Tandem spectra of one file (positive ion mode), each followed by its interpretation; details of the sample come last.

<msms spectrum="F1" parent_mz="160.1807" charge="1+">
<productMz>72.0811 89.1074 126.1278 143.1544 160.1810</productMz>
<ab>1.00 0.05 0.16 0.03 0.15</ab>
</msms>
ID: Ion formula C8H22N3+; adduct and structure open. Class: Organonitrogen compounds.
Annotated peaks: m/z 72.0811 C4H10N+ | m/z 89.1074 C4H13N2+ | m/z 160.1810 precursor

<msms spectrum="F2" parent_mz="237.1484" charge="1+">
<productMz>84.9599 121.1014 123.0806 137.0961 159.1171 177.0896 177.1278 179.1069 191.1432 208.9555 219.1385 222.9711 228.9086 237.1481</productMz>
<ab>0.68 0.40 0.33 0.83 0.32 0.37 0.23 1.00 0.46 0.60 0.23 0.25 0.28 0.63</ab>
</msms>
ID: Ion formula C14H21O3+; adduct and structure open.
Annotated peaks: m/z 121.1014 C9H13+ | m/z 123.0806 C8H11O+ | m/z 137.0961 C9H13O+ | m/z 159.1171 C12H15+ | m/z 177.1278 C12H17O+ | m/z 179.1069 C11H15O2+ | m/z 191.1432 C13H19O+ | m/z 219.1385 C14H19O2+ | m/z 237.1481 precursor

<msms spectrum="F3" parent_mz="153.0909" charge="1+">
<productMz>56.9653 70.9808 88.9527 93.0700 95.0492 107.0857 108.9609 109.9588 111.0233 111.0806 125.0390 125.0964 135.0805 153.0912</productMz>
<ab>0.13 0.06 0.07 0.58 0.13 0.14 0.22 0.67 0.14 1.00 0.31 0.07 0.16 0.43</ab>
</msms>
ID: Ion formula C9H13O2+; adduct and structure open.
Annotated peaks: m/z 93.0700 C7H9+ | m/z 95.0492 C6H7O+ | m/z 107.0857 C8H11+ | m/z 111.0806 C7H11O+ | m/z 125.0964 C8H13O+ | m/z 135.0805 C9H11O+ | m/z 153.0912 precursor

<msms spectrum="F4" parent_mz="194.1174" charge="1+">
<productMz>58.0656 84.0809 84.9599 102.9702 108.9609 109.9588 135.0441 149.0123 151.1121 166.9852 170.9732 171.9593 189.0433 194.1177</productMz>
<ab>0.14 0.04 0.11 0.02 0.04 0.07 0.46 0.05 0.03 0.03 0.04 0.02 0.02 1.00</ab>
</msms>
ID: C11H16NO2+; most likely C11H15NO2 as [M+H]+. No structure assigned.
Annotated peaks: m/z 58.0656 C3H8N+ | m/z 84.0809 C5H10N+ | m/z 135.0441 C8H7O2+ | m/z 151.1121 C10H15O+ | m/z 194.1177 precursor

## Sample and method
MS platform: Q Exactive
Material: chemical standard
Run type: standard
Method: Q Exactive, positive mode
Data set: MSMS-Chooser Methods - Q Exactive
